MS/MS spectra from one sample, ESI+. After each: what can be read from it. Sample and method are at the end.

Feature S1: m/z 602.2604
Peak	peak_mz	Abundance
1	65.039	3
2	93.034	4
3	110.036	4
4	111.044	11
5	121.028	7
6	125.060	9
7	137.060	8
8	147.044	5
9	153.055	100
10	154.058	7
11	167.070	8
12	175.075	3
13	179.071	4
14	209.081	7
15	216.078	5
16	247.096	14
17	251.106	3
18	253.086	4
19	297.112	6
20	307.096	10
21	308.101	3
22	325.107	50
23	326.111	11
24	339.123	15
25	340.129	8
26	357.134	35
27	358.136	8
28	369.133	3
Likely formula C31H36O11 ([M+NH4]+, ion C31H40NO11+). Confidence 0.99. Observed at 3.2 min.
Fragment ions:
- 111.044 C6H7O2+
- 121.028 C7H5O2+
- 125.060 C7H9O2+
- 137.060 C8H9O2+
- 147.044 C9H7O2+
- 153.055 C8H9O3+
- 167.070 C9H11O3+
- 209.081 C11H13O4+
- 247.096 C14H15O4+
- 253.086 C16H13O3+
- 297.112 C18H17O4+
- 307.096 C19H15O4+
- 325.107 C19H17O5+
- 339.123 C20H19O5+
- 357.134 C20H21O6+
Structure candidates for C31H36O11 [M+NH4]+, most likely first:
- buddlenol B, COc1cc(C(O)C(CO)Oc2c(OC)cc(C3Oc4c(OC)cc(C=CCO)cc4C3CO)cc2OC)ccc1O 0.19
- COC1=CC2(C=C(OC)C1=O)C(CO)C(c1ccc(O)c(OC)c1)OC2C(CO)Oc1ccc(C=CCO)cc1OC 0.04
- Hedyotol C, COc1cc(C(O)C(CO)Oc2c(OC)cc(C3OCC4C(c5ccc(O)c(OC)c5)OCC34)cc2OC)ccc1O 0.04
- none of these 0.73

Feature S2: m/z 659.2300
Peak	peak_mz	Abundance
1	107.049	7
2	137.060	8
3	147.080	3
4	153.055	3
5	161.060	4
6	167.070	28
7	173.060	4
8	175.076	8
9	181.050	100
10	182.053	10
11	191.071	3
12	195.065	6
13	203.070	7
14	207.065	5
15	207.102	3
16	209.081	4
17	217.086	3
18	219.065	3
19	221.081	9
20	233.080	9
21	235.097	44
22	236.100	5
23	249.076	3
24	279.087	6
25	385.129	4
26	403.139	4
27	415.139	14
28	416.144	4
Likely formula C33H38O14 ([M+H]+, ion C33H39O14+). Likely class: Furanoid lignans. Confidence 0.94. Observed at 3.3 min.
Fragment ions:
- 107.049 C7H7O+
- 137.060 C8H9O2+
- 167.070 C9H11O3+
- 175.076 C11H11O2+
- 181.050 C9H9O4+
- 195.065 C10H11O4+
- 203.070 C12H11O3+
- 207.065 C11H11O4+
- 221.081 C12H13O4+
- 233.080 C13H13O4+
- 235.097 C13H15O4+
- 279.087 C14H15O6+
- 415.139 C22H23O8+

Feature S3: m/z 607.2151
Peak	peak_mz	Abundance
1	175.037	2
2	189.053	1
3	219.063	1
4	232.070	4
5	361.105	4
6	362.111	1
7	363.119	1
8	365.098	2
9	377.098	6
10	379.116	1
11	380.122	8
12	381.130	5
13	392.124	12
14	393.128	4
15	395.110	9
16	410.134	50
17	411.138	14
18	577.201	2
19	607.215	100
Likely formula C31H36O11 ([M+Na]+, ion C31H36NaO11+). Likely class: 2-arylbenzofuran flavonoids. Confidence 0.96. Observed at 3.2 min.
Fragment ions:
- 175.037 C8H8NaO3+
- 365.098 C19H18NaO6+
- 377.098 C20H18NaO6+
- 380.122 C20H21NaO6+•
- 381.130 C20H22NaO6+
- 577.201 C30H34NaO10+ loss of CH2O
- 607.215 C31H36NaO11+ (precursor)
Structure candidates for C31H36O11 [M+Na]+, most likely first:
- buddlenol B, COc1cc(C(O)C(CO)Oc2c(OC)cc(C3Oc4c(OC)cc(C=CCO)cc4C3CO)cc2OC)ccc1O 0.47
- none of these 0.53

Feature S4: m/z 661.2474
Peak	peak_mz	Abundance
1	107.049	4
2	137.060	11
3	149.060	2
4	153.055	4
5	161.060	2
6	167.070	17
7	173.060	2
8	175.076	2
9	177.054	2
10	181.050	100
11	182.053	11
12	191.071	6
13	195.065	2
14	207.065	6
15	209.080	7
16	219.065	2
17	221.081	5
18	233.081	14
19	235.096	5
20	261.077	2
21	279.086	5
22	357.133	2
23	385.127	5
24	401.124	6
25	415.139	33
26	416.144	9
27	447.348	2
Likely formula C33H40O14 ([M+H]+, ion C33H41O14+). Likely class: Furanoid lignans. Confidence 0.99. Observed at 3.2 min.
Fragment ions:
- 107.049 C7H7O+
- 137.060 C8H9O2+
- 153.055 C8H9O3+
- 167.070 C9H11O3+
- 181.050 C9H9O4+
- 191.071 C11H11O3+
- 207.065 C11H11O4+
- 209.080 C11H13O4+
- 221.081 C12H13O4+
- 233.081 C13H13O4+
- 235.096 C13H15O4+
- 279.086 C14H15O6+
- 385.127 C21H21O7+
- 401.124 C21H21O8+
- 415.139 C22H23O8+

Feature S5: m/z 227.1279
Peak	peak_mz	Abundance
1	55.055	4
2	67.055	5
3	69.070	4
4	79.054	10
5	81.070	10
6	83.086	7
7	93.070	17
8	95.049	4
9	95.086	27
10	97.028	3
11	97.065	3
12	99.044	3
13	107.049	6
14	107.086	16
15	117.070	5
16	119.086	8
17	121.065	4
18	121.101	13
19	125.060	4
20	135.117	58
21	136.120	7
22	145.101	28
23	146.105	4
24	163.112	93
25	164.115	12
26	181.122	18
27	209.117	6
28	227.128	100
Level 3: related to the [M+H]+ ion of Dodecanedioic acid, O=C(O)CCCCCCCCCCC(=O)O, with -H4 (-4.0313 Da). 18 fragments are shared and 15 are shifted. Formula C12H18O4, [M+H]+. The link is tentative. Observed at 3.3 min.
Fragment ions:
- 55.055 C4H7+
- 67.055 C5H7+
- 69.070 C5H9+
- 79.054 C6H7+
- 81.070 C6H9+
- 83.086 C6H11+
- 93.070 C7H9+
- 95.049 C6H7O+
- 95.086 C7H11+
- 97.028 C5H5O2+
- 97.065 C6H9O+
- 107.049 C7H7O+
- 107.086 C8H11+
- 117.070 C9H9+
- 119.086 C9H11+
- 121.065 C8H9O+
- 121.101 C9H13+
- 125.060 C7H9O2+
- 135.117 C10H15+ loss of C2H4O4
- 145.101 C11H13+ loss of CH6O4
- 163.112 C11H15O+ loss of CH2O2 + H2O
- 181.122 C11H17O2+ loss of CH2O2
- 209.117 C12H17O3+ loss of H2O
- 227.128 C12H19O4+ (precursor)

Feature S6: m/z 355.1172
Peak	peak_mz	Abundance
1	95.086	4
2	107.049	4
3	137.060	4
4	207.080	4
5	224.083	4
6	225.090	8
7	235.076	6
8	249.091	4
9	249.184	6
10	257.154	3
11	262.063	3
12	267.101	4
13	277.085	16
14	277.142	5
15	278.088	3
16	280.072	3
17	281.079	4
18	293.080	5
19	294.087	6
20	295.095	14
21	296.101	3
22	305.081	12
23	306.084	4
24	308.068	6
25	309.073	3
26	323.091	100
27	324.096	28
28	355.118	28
Composition C20H19O6+; not identified further. Confidence 0.98. Observed at 3.3 min.
Fragment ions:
- 95.086 C7H11+
- 225.090 C15H13O2+
- 235.076 C16H11O2+
- 277.085 C18H13O3+ loss of C2H6O3
- 293.080 C18H13O4+ loss of C2H6O2
- 295.095 C18H15O4+ loss of C2H4O2
- 305.081 C19H13O4+ loss of CH6O2
- 323.091 C19H15O5+ loss of CH4O
- 355.118 C20H19O6+ (precursor)

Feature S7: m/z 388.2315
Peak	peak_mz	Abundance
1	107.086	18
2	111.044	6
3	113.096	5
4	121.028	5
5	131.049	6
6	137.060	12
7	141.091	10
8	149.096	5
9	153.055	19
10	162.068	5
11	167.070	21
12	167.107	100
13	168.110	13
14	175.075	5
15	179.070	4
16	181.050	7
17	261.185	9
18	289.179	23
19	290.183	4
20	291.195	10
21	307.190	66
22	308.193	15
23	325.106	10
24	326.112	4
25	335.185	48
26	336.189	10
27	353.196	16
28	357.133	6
Likely formula C19H30O7 ([M+NH4]+, ion C19H34NO7+). Confidence 0.98. Observed at 3.2 min.
Fragment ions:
- 107.086 C8H11+
- 111.044 C6H7O2+
- 113.096 C7H13O+
- 121.028 C7H5O2+
- 131.049 C9H7O+
- 137.060 C8H9O2+
- 141.091 C8H13O2+
- 149.096 C10H13O+
- 153.055 C8H9O3+
- 167.070 C9H11O3+
- 167.107 C10H15O2+
- 175.075 C11H11O2+
- 181.050 C9H9O4+
- 261.185 C17H25O2+
- 289.179 C18H25O3+ loss of CH9NO4
- 291.195 C18H27O3+ loss of CH7NO4
- 307.190 C18H27O4+ loss of CH7NO3
- 335.185 C19H27O5+ loss of 2 H2O + NH3
- 353.196 C19H29O6+ loss of H2O + NH3

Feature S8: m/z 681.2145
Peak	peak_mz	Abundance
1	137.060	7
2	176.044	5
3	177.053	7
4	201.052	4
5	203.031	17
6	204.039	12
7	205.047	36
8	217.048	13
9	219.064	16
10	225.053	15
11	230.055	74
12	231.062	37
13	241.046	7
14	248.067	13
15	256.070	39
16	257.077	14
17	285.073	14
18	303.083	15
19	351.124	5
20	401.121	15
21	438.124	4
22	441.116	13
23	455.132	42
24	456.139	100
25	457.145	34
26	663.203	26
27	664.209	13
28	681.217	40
Likely formula C33H38O14 ([M+Na]+, ion C33H38NaO14+). Confidence 0.95. Observed at 3.3 min.
Fragment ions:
- 137.060 C8H9O2+
- 177.053 C8H10NaO3+
- 201.052 C10H10NaO3+
- 203.031 C9H8NaO4+
- 204.039 C9H9NaO4+•
- 205.047 C9H10NaO4+
- 217.048 C10H10NaO4+
- 225.053 C12H10NaO3+
- 230.055 C11H11NaO4+•
- 231.062 C11H12NaO4+
- 241.046 C12H10NaO4+
- 256.070 C13H13NaO4+•
- 285.073 C14H14NaO5+
- 351.124 C21H19O5+
- 457.145 C22H26NaO9+
- 663.203 C33H36NaO13+ loss of H2O
- 681.217 C33H38NaO14+ (precursor)

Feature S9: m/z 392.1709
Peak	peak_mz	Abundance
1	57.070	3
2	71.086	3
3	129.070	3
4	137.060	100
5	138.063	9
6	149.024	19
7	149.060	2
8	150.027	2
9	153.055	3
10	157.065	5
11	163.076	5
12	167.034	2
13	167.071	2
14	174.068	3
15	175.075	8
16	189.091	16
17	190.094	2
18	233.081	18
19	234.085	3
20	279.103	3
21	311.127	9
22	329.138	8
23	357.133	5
Tentative: Nortrachelogenin (C20H22O7, [M+NH4]+), COc1cc(CC2COC(=O)C2(O)Cc2ccc(O)c(OC)c2)ccc1O, or a close isomer. Belongs to Lignans, neolignans and related compounds > Furanoid lignans. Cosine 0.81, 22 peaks. Observed at 3.1 min.
Fragment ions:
- 129.070 C10H9+
- 137.060 C8H9O2+
- 149.060 C9H9O2+
- 157.065 C11H9O+
- 163.076 C10H11O2+
- 175.075 C11H11O2+
- 189.091 C12H13O2+
- 233.081 C13H13O4+
- 279.103 C18H15O3+
- 311.127 C19H19O4+ loss of CH7NO3
- 329.138 C19H21O5+ loss of CH5NO2
- 357.133 C20H21O6+ loss of H2O + NH3

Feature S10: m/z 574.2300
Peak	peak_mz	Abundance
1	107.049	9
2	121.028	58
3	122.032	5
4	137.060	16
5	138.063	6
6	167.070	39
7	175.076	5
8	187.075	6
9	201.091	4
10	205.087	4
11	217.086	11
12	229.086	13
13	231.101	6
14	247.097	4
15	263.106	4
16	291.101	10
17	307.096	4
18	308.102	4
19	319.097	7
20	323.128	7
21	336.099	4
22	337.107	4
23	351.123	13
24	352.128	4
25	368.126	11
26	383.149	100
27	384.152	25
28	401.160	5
Likely formula C29H32O11 ([M+NH4]+, ion C29H36NO11+). Confidence 0.99. Observed at 3.2 min.
Fragment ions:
- 107.049 C7H7O+
- 121.028 C7H5O2+
- 137.060 C8H9O2+
- 167.070 C9H11O3+
- 175.076 C11H11O2+
- 187.075 C12H11O2+
- 205.087 C12H13O3+
- 217.086 C13H13O3+
- 229.086 C14H13O3+
- 231.101 C14H15O3+
- 247.097 C14H15O4+
- 263.106 C18H15O2+
- 291.101 C19H15O3+
- 319.097 C20H15O4+
- 323.128 C20H19O4+
- 337.107 C20H17O5+
- 351.123 C21H19O5+
- 368.126 C21H20O6+•
- 383.149 C22H23O6+
- 401.160 C22H25O7+
Structure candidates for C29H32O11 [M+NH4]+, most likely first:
- SP(8-8)S, COc1cc(C(O)C2COC(c3cc(OC)c(O)c(OC)c3)C2COC(=O)c2ccc(O)cc2)cc(OC)c1O 0.25
- none of these 0.75

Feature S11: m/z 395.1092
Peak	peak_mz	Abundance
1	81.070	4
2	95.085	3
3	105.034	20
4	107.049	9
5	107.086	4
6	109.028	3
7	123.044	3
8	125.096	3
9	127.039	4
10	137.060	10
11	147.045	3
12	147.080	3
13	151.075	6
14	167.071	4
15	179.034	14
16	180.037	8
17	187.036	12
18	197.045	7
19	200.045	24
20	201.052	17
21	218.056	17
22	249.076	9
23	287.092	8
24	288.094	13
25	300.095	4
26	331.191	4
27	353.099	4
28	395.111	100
Likely formula C20H20O7 ([M+Na]+, ion C20H20NaO7+). Confidence 0.95. Observed at 3.2 min.
Fragment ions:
- 81.070 C6H9+
- 95.085 C7H11+
- 105.034 C7H5O+
- 107.049 C7H7O+
- 107.086 C8H11+
- 109.028 C6H5O2+
- 123.044 C7H7O2+
- 125.096 C8H13O+
- 127.039 C6H7O3+
- 137.060 C8H9O2+
- 147.045 C9H7O2+
- 147.080 C10H11O+
- 151.075 C9H11O2+
- 167.071 C9H11O3+
- 179.034 C9H7O4+
- 187.036 C9H8NaO3+
- 197.045 C9H9O5+
- 200.045 C10H9NaO3+•
- 201.052 C10H10NaO3+
- 218.056 C10H11NaO4+•
- 249.076 C13H13O5+
- 287.092 C16H15O5+
- 300.095 C15H17NaO5+•
- 353.099 C18H18NaO6+ loss of C2H2O
- 395.111 C20H20NaO7+ (precursor)

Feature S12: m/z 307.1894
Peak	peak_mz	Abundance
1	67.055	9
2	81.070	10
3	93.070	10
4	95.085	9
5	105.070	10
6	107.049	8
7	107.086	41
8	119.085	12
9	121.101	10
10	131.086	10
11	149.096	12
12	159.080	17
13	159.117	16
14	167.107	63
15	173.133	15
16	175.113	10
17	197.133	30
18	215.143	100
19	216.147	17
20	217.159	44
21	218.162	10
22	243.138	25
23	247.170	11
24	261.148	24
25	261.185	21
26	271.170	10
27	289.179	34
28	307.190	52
Composition C18H27O4+; not identified further. Confidence 1.00. Observed at 3.2 min.
Fragment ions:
- 67.055 C5H7+
- 81.070 C6H9+
- 93.070 C7H9+
- 95.085 C7H11+
- 105.070 C8H9+
- 107.049 C7H7O+
- 107.086 C8H11+
- 119.085 C9H11+
- 121.101 C9H13+
- 131.086 C10H11+
- 149.096 C10H13O+
- 159.080 C11H11O+
- 159.117 C12H15+
- 167.107 C10H15O2+
- 173.133 C13H17+
- 175.113 C12H15O+
- 197.133 C15H17+
- 215.143 C15H19O+ loss of C3H8O3
- 217.159 C15H21O+ loss of C3H6O3
- 243.138 C16H19O2+ loss of C2H8O2
- 247.170 C16H23O2+ loss of C2H4O2
- 261.148 C16H21O3+ loss of C2H6O
- 261.185 C17H25O2+ loss of CH2O2
- 271.170 C18H23O2+ loss of 2 H2O
- 289.179 C18H25O3+ loss of H2O
- 307.190 C18H27O4+ (precursor)

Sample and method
Acquired on: Q Exactive
Run type: medium control
Material: bedding
Project: ONR RatStudy
Accession: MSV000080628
